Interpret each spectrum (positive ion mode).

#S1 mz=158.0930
112.0868 , 100 [C5H10N3+ (loss of CH2O2)]; 113.0709 , 3; 115.0865 , 13 [C5H11N2O+ (loss of HNCO)]; 116.0705 , 5 [C5H10NO2+ (loss of CH2N2)]; 141.0659 , 14 [C6H9N2O2+ (loss of NH3)]
Annotation: Likely formula C6H11N3O2 ([M+H]+, ion C6H12N3O2+). Class: Carboxylic acids and derivatives. Confidence 0.93. Eluted at 7.2 min.
Possible structures for C6H11N3O2 [M+H]+ (probability): 2-amino-5-(cyanoamino)pentanoic acid, N#CNCCCC(N)C(=O)O 0.39; NC1=NCCCC(C(=O)O)N1 0.10; something else 0.51

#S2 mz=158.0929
112.0867 , 100 [C5H10N3+ (loss of CH2O2)]; 113.0711 , 4 [C5H9N2O+ (loss of CH3NO)]; 115.0863 , 12 [C5H11N2O+ (loss of HNCO)]; 116.0703 , 5 [C5H10NO2+ (loss of CH2N2)]; 141.0658 , 11 [C6H9N2O2+ (loss of NH3)]
Annotation: Likely formula C6H11N3O2 ([M+H]+, ion C6H12N3O2+). Class: Carboxylic acids and derivatives. Confidence 0.93. Eluted at 7.2 min.
Possible structures for C6H11N3O2 [M+H]+ (probability): 2-amino-5-(cyanoamino)pentanoic acid, N#CNCCCC(N)C(=O)O 0.39; NC1=NCCCC(C(=O)O)N1 0.10; something else 0.51

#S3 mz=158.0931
112.0869 , 100 [C5H10N3+ (loss of CH2O2)]; 113.0708 , 5 [C5H9N2O+ (loss of CH3NO)]; 115.0867 , 11 [C5H11N2O+ (loss of HNCO)]; 116.0707 , 5 [C5H10NO2+ (loss of CH2N2)]; 141.0661 , 13 [C6H9N2O2+ (loss of NH3)]
Annotation: Likely formula C6H11N3O2 ([M+H]+, ion C6H12N3O2+). Class: Carboxylic acids and derivatives. Confidence 0.93. Eluted at 7.4 min.
Possible structures for C6H11N3O2 [M+H]+ (probability): 2-amino-5-(cyanoamino)pentanoic acid, N#CNCCCC(N)C(=O)O 0.39; NC1=NCCCC(C(=O)O)N1 0.10; something else 0.51

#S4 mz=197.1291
118.1016 , 3; 121.0764 , 21 [C7H9N2+ (loss of C3H8O2)]; 122.0813 , 3; 135.0924 , 16 [C8H11N2+ (loss of C2H6O2)]; 137.1075 , 9 [C8H13N2+ (loss of C2H4O2)]; 139.0871 , 100 [C7H11N2O+ (loss of C3H6O)]; 149.1079 , 16 [C9H13N2+ (loss of CH4O2)]; 154.1105 , 9; 154.9985 , 3; 165.1030 , 35 [C9H13N2O+ (loss of CH4O)]; 167.1181 , 10 [C9H15N2O+ (loss of CH2O)]; 168.9578 , 3; 179.0812 , 4; 179.1185 , 53 [C10H15N2O+ (loss of H2O)]
Annotation: Best ion formula, uncertain: C10H17N2O2+. Confidence 0.65. Eluted at 6.8 min.

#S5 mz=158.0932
112.0871 , 100 [C5H10N3+ (loss of CH2O2)]; 113.0710 , 5 [C5H9N2O+ (loss of CH3NO)]; 115.0867 , 11 [C5H11N2O+ (loss of HNCO)]; 116.0706 , 5 [C5H10NO2+ (loss of CH2N2)]; 141.0663 , 14 [C6H9N2O2+ (loss of NH3)]
Annotation: Likely formula C6H11N3O2 ([M+H]+, ion C6H12N3O2+). Class: Carboxylic acids and derivatives. Confidence 0.93. Eluted at 7.4 min.
Possible structures for C6H11N3O2 [M+H]+ (probability): 2-amino-5-(cyanoamino)pentanoic acid, N#CNCCCC(N)C(=O)O 0.39; NC1=NCCCC(C(=O)O)N1 0.10; something else 0.51

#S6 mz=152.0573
110.0346 , 17 [C4H4N3O+ (loss of CH2N2)]; 110.1301 , 2; 118.0382 , 3; 123.0080 , 3; 134.0605 , 5; 135.0298 , 100 [C5H3N4O+ (loss of NH3)]; 136.0144 , 3
Annotation: Composition C5H6N5O+; not identified further. Class: Imidazopyrimidines. Confidence 1.00. Eluted at 5.7 min.

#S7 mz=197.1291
121.0763 , 32 [C7H9N2+ (loss of C3H8O2)]; 135.0922 , 7 [C8H11N2+ (loss of C2H6O2)]; 139.0870 , 100 [C7H11N2O+ (loss of C3H6O)]; 152.0720 , 4; 153.1026 , 5 [C8H13N2O+ (loss of C2H4O)]; 154.1107 , 9; 165.1027 , 70 [C9H13N2O+ (loss of CH4O)]; 169.0978 , 6 [C8H13N2O2+ (loss of C2H4)]; 179.0831 , 3; 179.1187 , 19 [C10H15N2O+ (loss of H2O)]
Annotation: Best ion formula, uncertain: C10H17N2O2+. Confidence 0.65. Eluted at 6.9 min.

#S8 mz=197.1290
121.0761 , 38 [C7H9N2+ (loss of C3H8O2)]; 135.0919 , 11 [C8H11N2+ (loss of C2H6O2)]; 136.0999 , 3; 138.0913 , 2; 139.0868 , 85 [C7H11N2O+ (loss of C3H6O)]; 149.1075 , 3; 152.0710 , 9 [C8H10NO2+ (loss of C2H7N)]; 153.1027 , 6 [C8H13N2O+ (loss of C2H4O)]; 154.1103 , 10; 165.1024 , 100 [C9H13N2O+ (loss of CH4O)]; 167.1181 , 2; 169.0972 , 10 [C8H13N2O2+ (loss of C2H4)]; 179.1181 , 26 [C10H15N2O+ (loss of H2O)]
Annotation: Best ion formula, uncertain: C10H17N2O2+. Confidence 0.65. Eluted at 6.9 min.

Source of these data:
Organism or sample type: Actinomycetes
Extract: ethyl acetate
Dataset: T ISH SEVEN STRAIN MODELLING
Repository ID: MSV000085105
